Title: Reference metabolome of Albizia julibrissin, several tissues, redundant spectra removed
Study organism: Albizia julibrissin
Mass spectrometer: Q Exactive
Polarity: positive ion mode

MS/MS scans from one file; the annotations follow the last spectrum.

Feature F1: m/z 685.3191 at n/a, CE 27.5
524.2877 3
405.2137 4
387.2029 11
377.2190 3
359.2076 5
342.1814 3
292.1292 15 C14H18N3O4+
281.1133 8 C13H17N2O5+
274.1185 17 C14H16N3O3+
261.1599 3
233.1657 2
217.0973 5 C12H13N2O2+
205.0974 13 C11H13N2O2+
201.1234 3
177.1023 29 C10H13N2O+
173.1286 7 C8H17N2O2+
120.0811 100 C8H10N+
103.0545 3
86.0971 29 C5H12N+
70.0659 3
60.0452 3
Feature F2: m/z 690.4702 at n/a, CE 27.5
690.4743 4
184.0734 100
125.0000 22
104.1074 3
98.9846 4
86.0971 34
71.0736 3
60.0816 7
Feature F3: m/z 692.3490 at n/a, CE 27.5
311.1489 100 C16H23O6+
293.1383 27 C16H21O5+
183.1018 14 C10H15O3+
165.0911 42 C10H13O2+
147.0805 48 C10H11O+
129.0549 18 C6H9O3+
119.0858 75 C9H11+
117.0702 10 C9H9+
111.0445 27 C6H7O2+
107.0860 8 C8H11+
105.0704 8 C8H9+
95.0861 7 C7H11+
95.0496 7 C6H7O+
93.0704 36 C7H9+
91.0548 39 C7H7+
85.0290 42 C4H5O2+
83.0498 31 C5H7O+
81.0706 7 C6H9+
79.0549 12 C6H7+
73.0292 7 C3H5O2+
71.0500 12 C4H7O+
69.0343 32 C4H5O+
Feature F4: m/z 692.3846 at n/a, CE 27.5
495.2951 40 C27H43O8+
423.2739 23 C24H39O6+
269.1746 51 C15H25O4+
229.1434 35 C12H21O4+
195.1380 20 C12H19O2+
149.1326 15 C11H17+
125.0963 15 C8H13O+
109.1015 45 C8H13+
107.0859 25 C8H11+
97.1017 14 C7H13+
95.0860 25 C7H11+
93.0704 41 C7H9+
91.0548 30 C7H7+
85.0291 14 C4H5O2+
83.0861 22 C6H11+
81.0705 72 C6H9+
81.0341 14 C5H5O+
79.0549 47 C6H7+
69.0706 18 C5H9+
67.0550 100 C5H7+
57.0343 19 C3H5O+
55.0551 38 C4H7+
Feature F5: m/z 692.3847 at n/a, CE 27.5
513.3062 26 C27H45O9+
495.2957 53 C27H43O8+
423.2736 27 C24H39O6+
301.1642 18 C15H25O6+
269.1748 58 C15H25O4+
229.1433 59 C12H21O4+
195.1380 20 C12H19O2+
173.1174 20 C9H17O3+
109.1015 57 C8H13+
107.0859 29 C8H11+
97.1016 17 C7H13+
95.0860 24 C7H11+
93.0704 46 C7H9+
91.0548 29 C7H7+
85.0291 21 C4H5O2+
83.0862 22 C6H11+
81.0705 74 C6H9+
79.0549 45 C6H7+
69.0707 20 C5H9+
67.0550 100 C5H7+
57.0343 20 C3H5O+
55.0551 41 C4H7+
Feature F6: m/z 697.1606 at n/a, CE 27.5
449.1079 8 C21H21O11+
287.0547 100 C15H11O6+
159.0288 3
153.0181 3
145.0496 2
127.0391 7 C6H7O3+
121.0286 2
109.0287 4
105.0187 2
97.0288 3
87.0082 4
85.0290 7 C4H5O2+
81.0341 5 C5H5O+
69.0343 4 C4H5O+
Feature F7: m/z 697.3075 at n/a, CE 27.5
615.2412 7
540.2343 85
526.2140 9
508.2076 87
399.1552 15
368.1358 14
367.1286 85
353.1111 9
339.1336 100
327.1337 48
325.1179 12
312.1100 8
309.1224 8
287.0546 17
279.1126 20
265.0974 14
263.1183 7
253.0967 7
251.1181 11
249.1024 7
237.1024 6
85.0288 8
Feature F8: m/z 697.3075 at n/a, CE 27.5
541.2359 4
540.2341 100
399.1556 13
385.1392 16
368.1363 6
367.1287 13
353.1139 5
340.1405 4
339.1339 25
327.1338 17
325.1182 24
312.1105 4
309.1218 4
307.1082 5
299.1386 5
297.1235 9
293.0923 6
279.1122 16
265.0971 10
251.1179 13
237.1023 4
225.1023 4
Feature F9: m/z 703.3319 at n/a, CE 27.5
304.0518 3
303.0498 100 C15H11O7+
257.0441 2
239.2366 5 C16H31O+
229.0496 5 C13H9O4+
165.0180 2
153.0184 3
137.0234 3
127.0396 2
109.1016 3
97.0288 2
95.0860 5 C7H11+
85.1019 3
85.0290 3
83.0862 2
81.0705 4 C6H9+
71.0863 6 C5H11+
69.0706 2
67.0551 3
57.0707 7 C4H9+
Feature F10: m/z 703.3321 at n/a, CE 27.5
383.2794 5 C22H39O5+
304.0531 2
303.0499 100 C15H11O7+
257.0444 4
239.2366 3
229.0495 5 C13H9O4+
201.0552 2
153.0180 4 C7H5O4+
137.0234 3
127.0391 4 C6H7O3+
109.1014 2
109.0288 4
97.0290 6 C5H5O2+
95.0862 4
85.0290 3
81.0706 3
81.0342 6 C5H5O+
71.0863 4
69.0343 4 C4H5O+
67.0550 2
57.0707 5 C4H9+
Feature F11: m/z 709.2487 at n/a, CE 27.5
351.1074 7 C17H19O8+
323.1271 7 C20H19O4+
311.1274 11 C19H19O4+
291.1012 5 C19H15O3+
279.1019 5 C18H15O3+
251.1064 6 C17H15O2+
231.0802 4
219.0801 5 C16H11O+
207.0652 100 C11H11O4+
203.0857 4
191.0861 4
187.0751 4
175.0751 12 C11H11O2+
175.0390 43 C10H7O3+
161.0598 6 C10H9O2+
147.0440 26 C9H7O2+
137.0597 41 C8H9O2+
122.0363 4
119.0493 28 C8H7O+
105.0703 4
91.0548 21 C7H7+
81.0341 6 C5H5O+
Feature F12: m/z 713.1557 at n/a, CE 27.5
465.1028 13 C21H21O12+
303.0497 100 C15H11O7+
257.0442 3
229.0494 4
159.0288 2
153.0183 3
145.0495 2
137.0233 3
127.0391 7 C6H7O3+
109.0287 5 C6H5O2+
105.0186 2
99.0445 2
97.0289 4
87.0082 4
85.0290 10 C4H5O2+
81.0341 6 C5H5O+
69.0343 5 C4H5O+
Feature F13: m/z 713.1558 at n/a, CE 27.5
465.1033 11 C21H21O12+
345.0599 2
304.0532 2
303.0499 100 C15H11O7+
257.0442 2
229.0496 4
194.0813 2
182.0812 5
159.0288 3
153.0184 3
152.0706 2
145.0495 4 C6H9O4+
137.0233 3
127.0392 10 C6H7O3+
109.0288 6 C6H5O2+
105.0186 3
99.0446 3
97.0290 7 C5H5O2+
87.0083 5 C3H3O3+
85.0290 20 C4H5O2+
81.0342 8 C5H5O+
69.0343 10 C4H5O+
Feature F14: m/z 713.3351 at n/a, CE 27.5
713.3347 100 C33H54NaO15+ (precursor)
641.3096 1
552.2908 1
551.2826 24 C27H44NaO10+
421.1341 1 C17H25O12+
389.2312 4 C21H34NaO5+
365.1043 3
347.0952 1 C12H20NaO10+
259.0797 2 C9H16NaO7+
203.0522 2 C6H12NaO6+
138.0555 1
136.0621 1
105.0702 1 C8H9+
97.0289 1
95.0863 1 C7H11+
93.0704 1 C7H9+
91.0545 1 C7H7+
81.0706 1 C6H9+
79.0549 1 C6H7+
73.0289 1
67.0549 1
61.0293 1
Feature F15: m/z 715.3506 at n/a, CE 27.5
715.3506 100 C33H56NaO15+ (precursor)
645.2728 1 C28H46NaO15+ (loss of C5H10)
577.2474 2 C24H42NaO14+
553.2980 12 C27H46NaO10+
535.1979 1
521.1854 1
507.1685 1 C19H32NaO14+
493.1536 4 C18H30NaO14+
483.2203 2 C22H36NaO10+
421.1321 2 C15H26NaO12+
415.1938 1 C18H32NaO9+
365.1050 4 C12H22NaO11+
363.0894 2 C12H20NaO11+
347.0945 4 C12H20NaO10+
331.0989 2
329.0848 1 C12H18NaO9+
319.0997 2 C11H20NaO9+
259.0789 2 C9H16NaO7+
203.0526 2 C6H12NaO6+
201.0372 2 C6H10NaO6+
185.0418 2 C6H10NaO5+
93.0703 1 C7H9+
Feature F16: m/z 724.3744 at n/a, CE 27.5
365.2322 100 C21H33O5+
291.1952 14 C18H27O3+
273.1849 15 C18H25O2+
271.1541 13 C14H23O5+
253.1434 77 C14H21O4+
151.1117 24 C10H15O+
133.1013 50 C10H13+
131.0856 8 C10H11+
119.0858 8 C9H11+
109.1015 33 C8H13+
107.0859 23 C8H11+
105.0703 28 C8H9+
95.0860 11 C7H11+
93.0704 24 C7H9+
91.0548 33 C7H7+
83.0498 8 C5H7O+
81.0705 37 C6H9+
79.0549 19 C6H7+
69.0706 8 C5H9+
67.0550 37 C5H7+
57.0344 8 C3H5O+
55.0551 9 C4H7+
Feature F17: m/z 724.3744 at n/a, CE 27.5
365.2320 100 C21H33O5+
291.1956 13 C18H27O3+
273.1853 15 C18H25O2+
253.1434 85 C14H21O4+
151.1117 23 C10H15O+
133.1012 58 C10H13+
123.1169 11 C9H15+
119.0855 9 C9H11+
109.1015 39 C8H13+
107.0859 30 C8H11+
105.0702 33 C8H9+
95.0860 14 C7H11+
95.0496 11 C6H7O+
93.0704 28 C7H9+
91.0548 42 C7H7+
83.0498 9 C5H7O+
81.0705 44 C6H9+
79.0549 26 C6H7+
69.0707 12 C5H9+
67.0551 42 C5H7+
57.0344 10 C3H5O+
55.0551 11 C4H7+
Feature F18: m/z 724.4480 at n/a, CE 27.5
527.3577 51 C29H51O8+
495.3317 40
483.3314 10 C27H47O7+
469.3162 69 C26H45O7+
451.3050 11
303.0497 9 C15H11O7+
301.2007 19 C16H29O5+
151.1117 14 C10H15O+
133.1013 28 C10H13+
123.1169 20 C9H15+
109.1015 11 C8H13+
107.0860 16 C8H11+
105.0704 15 C8H9+
95.0861 11 C7H11+
93.0704 24 C7H9+
91.0548 30 C7H7+
85.0654 10 C5H9O+
81.0705 100 C6H9+
79.0549 21 C6H7+
71.0499 47 C4H7O+
67.0551 59 C5H7+
55.0551 10 C4H7+
Feature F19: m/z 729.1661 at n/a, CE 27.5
481.1127 100 C25H21O10+
431.0755 7 C24H15O8+
339.0495 5 C18H11O7+
301.0341 7 C15H9O7+
285.0391 4 C15H9O6+
273.0394 10 C14H9O6+
245.0442 7 C13H9O5+
217.0495 6 C12H9O4+
162.0674 10
159.0289 4
153.0182 9 C7H5O4+
147.0440 8 C9H7O2+
137.0597 6 C8H9O2+
131.0492 8 C9H7O+
130.0414 5
127.0391 9 C6H7O3+
109.0287 8 C6H5O2+
97.0288 5 C5H5O2+
87.0082 5 C3H3O3+
85.0290 12 C4H5O2+
81.0341 10 C5H5O+
69.0343 9 C4H5O+
Feature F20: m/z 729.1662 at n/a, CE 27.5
481.1131 100 C25H21O10+
431.0765 7 C24H15O8+
339.0501 5 C18H11O7+
301.0345 9 C15H9O7+
285.0388 4 C15H9O6+
273.0393 10 C14H9O6+
245.0445 6 C13H9O5+
217.0495 6 C12H9O4+
162.0673 8
159.0288 4
153.0183 8 C7H5O4+
147.0440 8 C9H7O2+
137.0599 5 C8H9O2+
131.0493 7 C9H7O+
130.0415 5
127.0392 9 C6H7O3+
109.0287 6 C6H5O2+
97.0289 5 C5H5O2+
87.0082 5 C3H3O3+
85.0291 11 C4H5O2+
81.0342 10 C5H5O+
69.0343 8 C4H5O+
Feature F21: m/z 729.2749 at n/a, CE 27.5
481.1127 11 C25H21O10+
369.1175 5 C17H21O9+
219.1014 21 C13H15O3+
208.0693 3
207.0652 100 C11H11O4+
189.0911 4 C12H13O2+
179.0705 3
177.0549 4
175.0390 47 C10H7O3+
174.0678 2
167.0704 2
157.0397 2
147.0440 31 C9H7O2+
137.0598 6 C8H9O2+
119.0493 33 C8H7O+
97.0292 3
93.0705 3
91.0548 25 C7H7+
85.0288 4
81.0342 3
70.0658 3
69.0343 3
Feature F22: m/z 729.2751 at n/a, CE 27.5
481.1126 9 C25H21O10+
369.1185 5 C17H21O9+
287.0549 3
219.1017 20 C13H15O3+
207.0652 100 C11H11O4+
189.0905 6 C12H13O2+
179.0707 4
177.0544 6 C10H9O3+
175.0755 3
175.0390 50 C10H7O3+
167.0707 5 C9H11O3+
151.0757 4
147.0440 32 C9H7O2+
145.0286 4
137.0596 9 C8H9O2+
131.0494 5 C9H7O+
119.0494 36 C8H7O+
97.0290 5 C5H5O2+
91.0548 25 C7H7+
85.0292 6 C4H5O2+
81.0342 4 C5H5O+
69.0341 4
Feature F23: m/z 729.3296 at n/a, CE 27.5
729.3296 100 C33H54NaO16+ (precursor)
631.2558 1 C27H44NaO15+ (loss of C6H10O)
567.2780 13 C27H44NaO11+
493.1551 1 C20H29O14+
469.2051 1 C21H34NaO10+
421.1313 2 C15H26NaO12+
405.2236 2
365.1077 2 C14H21O11+
347.0953 1 C12H20NaO10+
259.0800 2 C9H16NaO7+
203.0525 2 C6H12NaO6+
201.0376 1 C6H10NaO6+
185.0427 1 C6H10NaO5+
136.0616 1
121.1014 1 C9H13+
105.0705 1 C8H9+
95.0863 1 C7H11+
93.0704 1 C7H9+
91.0549 1 C7H7+
81.0704 1 C6H9+
79.0548 1 C6H7+
67.0550 1 C5H7+
Feature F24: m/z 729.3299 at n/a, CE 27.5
729.3300 100 C33H54NaO16+ (precursor)
711.3195 19 C33H52NaO15+ (loss of H2O)
631.2587 6
567.2773 6 C27H44NaO11+
549.2687 6 C27H42NaO10+
493.1525 4 C18H30NaO14+
469.2031 8
455.1894 2 C20H32NaO10+
421.1315 3 C15H26NaO12+
405.2250 2 C21H34NaO6+
365.1049 3 C12H22NaO11+
347.0959 3 C12H20NaO10+
331.1004 3 C12H20NaO9+
259.0793 2 C9H16NaO7+
203.0529 2 C6H12NaO6+
185.0423 2 C6H10NaO5+
121.1016 2 C9H13+
93.0705 3 C7H9+
85.0290 1 C4H5O2+
83.0499 1 C5H7O+
81.0704 1 C6H9+
67.0551 2 C5H7+
Feature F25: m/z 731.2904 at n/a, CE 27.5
369.1184 4 C17H21O9+
225.0754 6 C11H13O5+
207.0651 100 C11H11O4+
177.0544 16 C10H9O3+
175.0390 43 C10H7O3+
167.0705 10 C9H11O3+
163.0756 5 C10H11O2+
147.0441 31 C9H7O2+
145.0284 8 C9H5O2+
137.0597 22 C8H9O2+
131.0493 5 C9H7O+
121.1014 6 C9H13+
119.0494 29 C8H7O+
95.0496 4 C6H7O+
93.0704 9 C7H9+
91.0547 24 C7H7+
85.0291 5 C4H5O2+
81.0704 5 C6H9+
81.0341 5 C5H5O+
79.0549 4
70.0659 7
67.0549 4 C5H7+

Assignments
F1 (685.3191): Ion C33H45N6O10+, likely [M+H]+ of C33H44N6O10; structure open. Likely class: Peptidomimetics. Confidence 0.96.
Candidates for C33H44N6O10 [M+H]+, with the chance of each: CC(C)CC(NC(=O)C(CO)NC(=O)C(Cc1ccccc1)NC(=O)CN)C(=O)NC(Cc1ccccc1)C(=O)NC(CC(=O)O)C(=O)O (in silico), p=0.14; other, p=0.86
F2 (690.4702): No confident match or formula.
F3 (692.3490): Ion C32H54NO15+, likely [M+NH4]+ of C32H50O15; structure open.
F4 (692.3846): Ion C33H58NO14+, likely [M+NH4]+ of C33H54O14; structure open.
F5 (692.3847): Ion C33H58NO14+, likely [M+NH4]+ of C33H54O14; structure open. Confidence 0.95.
F6 (697.1606): Ion C30H33O19+, likely [M+H]+ of C30H32O19; structure open. Likely class: Flavonoids.
Candidates for C30H32O19 [M+H]+, with the chance of each: O=C(O)CC(=O)OCC1OC(OCC2OC(Oc3c(-c4ccc(O)cc4)oc4cc(O)cc(O)c4c3=O)C(O)C(O)C2O)C(O)C(O)C1O (in silico), p=0.09; O=C(O)CC(=O)OCC1OC(Oc2c(-c3ccc(OC4OC(CO)C(O)C(O)C4O)cc3)oc3cc(O)cc(O)c3c2=O)C(O)C(O)C1O (in silico), p=0.04; Kaempferol 3-(6''-malonylglucoside)-7-glucoside, O=C(O)CC(=O)OCC1OC(Oc2c(-c3ccc(O)cc3)oc3cc(OC4OC(CO)C(O)C(O)C4O)cc(O)c3c2=O)C(O)C(O)C1O, p=0.04; other, p=0.83
F7 (697.3075): No confident match or formula.
F8 (697.3075): No confident match or formula.
F9 (703.3319): Composition C37H51O13+; not identified further. Likely class: Flavonoids.
F10 (703.3321): Ion C37H51O13+, likely [M+H]+ of C37H50O13; structure open. Likely class: Flavonoids. Confidence 0.99.
F11 (709.2487): Composition C37H41O14+; not identified further. Likely class: 2-arylbenzofuran flavonoids. Confidence 0.96.
F12 (713.1557): Ion C30H33O20+, likely [M+H]+ of C30H32O20; structure open. Likely class: Flavonoids.
Candidates for C30H32O20 [M+H]+, with the chance of each: O=C(O)CC(=O)OCC1OC(Oc2c(-c3ccc(OC4OC(CO)C(O)C(O)C4O)c(O)c3)oc3cc(O)cc(O)c3c2=O)C(O)C(O)C1O, p=0.13; O=C(O)CC(=O)OCC1OC(OCC2OC(Oc3c(-c4ccc(O)c(O)c4)oc4cc(O)cc(O)c4c3=O)C(O)C(O)C2O)C(O)C(O)C1O (in silico), p=0.11; O=C(O)CC(=O)OCC1OC(Oc2c(-c3ccc(O)c(OC4OC(CO)C(O)C(O)C4O)c3)oc3cc(O)cc(O)c3c2=O)C(O)C(O)C1O (in silico), p=0.03; other, p=0.73
F13 (713.1558): Ion C30H33O20+, likely [M+H]+ of C30H32O20; structure open. Likely class: Flavonoids.
Candidates for C30H32O20 [M+H]+, with the chance of each: O=C(O)CC(=O)OCC1OC(Oc2c(-c3ccc(OC4OC(CO)C(O)C(O)C4O)c(O)c3)oc3cc(O)cc(O)c3c2=O)C(O)C(O)C1O, p=0.13; O=C(O)CC(=O)OCC1OC(OCC2OC(Oc3c(-c4ccc(O)c(O)c4)oc4cc(O)cc(O)c4c3=O)C(O)C(O)C2O)C(O)C(O)C1O (in silico), p=0.11; O=C(O)CC(=O)OCC1OC(Oc2c(-c3ccc(O)c(OC4OC(CO)C(O)C(O)C4O)c3)oc3cc(O)cc(O)c3c2=O)C(O)C(O)C1O (in silico), p=0.03; other, p=0.73
F14 (713.3351): Ion C33H54NaO15+, likely [M+Na]+ of C33H54O15; structure open.
F15 (715.3506): Ion C33H56NaO15+, likely [M+Na]+ of C33H56O15; structure open. Confidence 0.93.
F16 (724.3744): Ion C33H58NO16+, likely [M+NH4]+ of C33H54O16; structure open.
F17 (724.3744): Ion C33H58NO16+, likely [M+NH4]+ of C33H54O16; structure open.
F18 (724.4480): Ion C35H66NO14+, likely [M+NH4]+ of C35H62O14; structure open. Confidence 0.94.
F19 (729.1661): Ion C34H33O18+, likely [M+H]+ of C34H32O18; structure open. Likely class: Flavonoids.
F20 (729.1662): Ion C34H33O18+, likely [M+H]+ of C34H32O18; structure open. Likely class: Flavonoids. Confidence 0.98.
F21 (729.2749): Ion C37H45O15+, likely [M+H]+ of C37H44O15; structure open. Likely class: Lignan glycosides. Confidence 0.99.
F22 (729.2751): Ion C37H45O15+, likely [M+H]+ of C37H44O15; structure open. Likely class: Lignan glycosides.
F23 (729.3296): Ion C33H54NaO16+, likely [M+Na]+ of C33H54O16; structure open.
F24 (729.3299): Ion C33H54NaO16+, likely [M+Na]+ of C33H54O16; structure open. Confidence 0.97.
F25 (731.2904): Composition C37H47O15+; not identified further. Likely class: Lignan glycosides. Confidence 1.00.
